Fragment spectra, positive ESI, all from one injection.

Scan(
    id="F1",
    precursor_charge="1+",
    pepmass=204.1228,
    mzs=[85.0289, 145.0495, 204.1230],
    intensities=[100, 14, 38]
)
Ion formula C9H18NO4+; adduct and structure open. Likely class: Carboxylic acids and derivatives. Confidence 1.00. RT 52 s.
Assigned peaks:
  204.1230 = C9H18NO4+ precursor
  145.0495 = C6H9O4+ (C3H9N lost)
  85.0289 = C4H5O2+ (C5H13NO2 lost)

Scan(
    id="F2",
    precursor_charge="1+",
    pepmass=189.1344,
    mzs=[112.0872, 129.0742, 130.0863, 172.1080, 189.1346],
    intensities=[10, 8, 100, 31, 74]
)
Ion C7H17N4O2+, likely [M+H]+ of C7H16N4O2; structure open. Likely class: Carboxylic acids and derivatives. Confidence 0.97. RT 54 s.
Candidates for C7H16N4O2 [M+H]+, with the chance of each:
  Arginine methyl ester, COC(=O)C(N)CCCN=C(N)N, p=0.29
  none of these, p=0.71
Assigned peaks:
  189.1346 = C7H17N4O2+ precursor
  172.1080 = C7H14N3O2+ (NH3 lost)
  130.0863 = C6H12NO2+ (CH5N3 lost)
  112.0872 = C5H10N3+ (C2H7NO2 lost)

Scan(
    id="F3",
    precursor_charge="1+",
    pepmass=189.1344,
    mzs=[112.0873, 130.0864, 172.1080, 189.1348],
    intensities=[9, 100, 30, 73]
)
Ion C7H17N4O2+, likely [M+H]+ of C7H16N4O2; structure open. Likely class: Carboxylic acids and derivatives. Confidence 0.97. RT 78 s.
Candidates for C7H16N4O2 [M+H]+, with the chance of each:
  Arginine methyl ester, COC(=O)C(N)CCCN=C(N)N, p=0.29
  none of these, p=0.71
Assigned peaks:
  189.1348 = C7H17N4O2+ precursor
  172.1080 = C7H14N3O2+ (NH3 lost)
  130.0864 = C6H12NO2+ (CH5N3 lost)
  112.0873 = C5H10N3+ (C2H7NO2 lost)

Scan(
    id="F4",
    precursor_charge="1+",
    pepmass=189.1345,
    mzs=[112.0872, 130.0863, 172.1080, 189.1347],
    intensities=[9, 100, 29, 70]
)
Ion C7H17N4O2+, likely [M+H]+ of C7H16N4O2; structure open. Likely class: Carboxylic acids and derivatives. Confidence 0.97. RT 83 s.
Candidates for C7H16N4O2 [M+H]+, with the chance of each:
  Arginine methyl ester, COC(=O)C(N)CCCN=C(N)N, p=0.29
  none of these, p=0.71
Assigned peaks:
  189.1347 = C7H17N4O2+ precursor
  172.1080 = C7H14N3O2+ (NH3 lost)
  130.0863 = C6H12NO2+ (CH5N3 lost)
  112.0872 = C5H10N3+ (C2H7NO2 lost)

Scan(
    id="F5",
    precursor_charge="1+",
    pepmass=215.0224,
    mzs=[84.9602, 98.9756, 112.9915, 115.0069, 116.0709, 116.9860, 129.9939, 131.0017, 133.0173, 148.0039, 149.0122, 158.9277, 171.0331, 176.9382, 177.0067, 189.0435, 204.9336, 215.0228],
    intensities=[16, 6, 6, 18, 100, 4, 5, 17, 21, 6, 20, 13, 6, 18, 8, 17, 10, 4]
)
Unassigned. RT 76 s.

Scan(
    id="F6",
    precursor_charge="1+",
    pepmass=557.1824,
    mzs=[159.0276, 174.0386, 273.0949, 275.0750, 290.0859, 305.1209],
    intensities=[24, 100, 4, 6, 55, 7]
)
No confident match or formula. RT 63 s.

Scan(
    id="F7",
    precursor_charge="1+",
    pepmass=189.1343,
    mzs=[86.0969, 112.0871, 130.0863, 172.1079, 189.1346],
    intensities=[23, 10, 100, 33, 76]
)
Ion formula C7H17N4O2+; adduct and structure open. Confidence 0.99. RT 67 s.
Assigned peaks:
  189.1346 = C7H17N4O2+ precursor
  172.1079 = C7H14N3O2+ (NH3 lost)
  130.0863 = C6H12NO2+ (CH5N3 lost)
  112.0871 = C5H10N3+ (C2H7NO2 lost)
  86.0969 = C5H12N+ (C2H5N3O2 lost)

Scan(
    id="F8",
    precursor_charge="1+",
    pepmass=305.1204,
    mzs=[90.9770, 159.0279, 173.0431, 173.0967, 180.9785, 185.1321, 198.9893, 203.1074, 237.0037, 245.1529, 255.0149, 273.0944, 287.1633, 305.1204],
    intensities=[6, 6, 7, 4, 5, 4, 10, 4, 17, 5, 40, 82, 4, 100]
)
No confident match or formula. RT 71 s.

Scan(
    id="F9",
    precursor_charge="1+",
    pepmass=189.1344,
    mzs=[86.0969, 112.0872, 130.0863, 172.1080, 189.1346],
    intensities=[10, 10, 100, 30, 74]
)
Ion formula C7H17N4O2+; adduct and structure open. Likely class: Carboxylic acids and derivatives. Confidence 1.00. RT 61 s.
Assigned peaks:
  189.1346 = C7H17N4O2+ precursor
  172.1080 = C7H14N3O2+ (NH3 lost)
  130.0863 = C6H12NO2+ (CH5N3 lost)
  112.0872 = C5H10N3+ (C2H7NO2 lost)
  86.0969 = C5H12N+ (C2H5N3O2 lost)

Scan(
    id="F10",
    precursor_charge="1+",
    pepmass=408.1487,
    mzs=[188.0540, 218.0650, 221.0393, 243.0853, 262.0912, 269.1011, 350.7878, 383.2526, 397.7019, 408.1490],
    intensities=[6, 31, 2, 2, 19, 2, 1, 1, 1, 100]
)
Unassigned. RT 81 s.

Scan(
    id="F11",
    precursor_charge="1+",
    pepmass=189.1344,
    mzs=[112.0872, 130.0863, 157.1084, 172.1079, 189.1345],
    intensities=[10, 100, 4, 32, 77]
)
Ion C7H17N4O2+, likely [M+H]+ of C7H16N4O2; structure open. Likely class: Carboxylic acids and derivatives. Confidence 0.97. RT 49 s.
Candidates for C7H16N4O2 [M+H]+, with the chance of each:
  Arginine methyl ester, COC(=O)C(N)CCCN=C(N)N, p=0.29
  none of these, p=0.71
Assigned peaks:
  189.1345 = C7H17N4O2+ precursor
  172.1079 = C7H14N3O2+ (NH3 lost)
  157.1084 = C6H13N4O+ (CH4O lost)
  130.0863 = C6H12NO2+ (CH5N3 lost)
  112.0872 = C5H10N3+ (C2H7NO2 lost)

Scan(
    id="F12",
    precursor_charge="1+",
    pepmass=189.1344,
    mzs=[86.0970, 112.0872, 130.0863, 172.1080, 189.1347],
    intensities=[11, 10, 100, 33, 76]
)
Ion C7H17N4O2+, likely [M+H]+ of C7H16N4O2; structure open. Likely class: Carboxylic acids and derivatives. Confidence 0.97. RT 72 s.
Candidates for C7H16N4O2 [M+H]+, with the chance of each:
  Arginine methyl ester, COC(=O)C(N)CCCN=C(N)N, p=0.29
  none of these, p=0.71
Assigned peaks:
  189.1347 = C7H17N4O2+ precursor
  172.1080 = C7H14N3O2+ (NH3 lost)
  130.0863 = C6H12NO2+ (CH5N3 lost)
  112.0872 = C5H10N3+ (C2H7NO2 lost)
  86.0970 = C5H12N+ (C2H5N3O2 lost)

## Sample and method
Source given for the study: environmental samples
Instrument: Q Exactive
Preparation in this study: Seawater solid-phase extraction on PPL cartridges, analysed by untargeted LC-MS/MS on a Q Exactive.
Extract: PPL solid-phase extraction
Material: coastal sea water DOM
Data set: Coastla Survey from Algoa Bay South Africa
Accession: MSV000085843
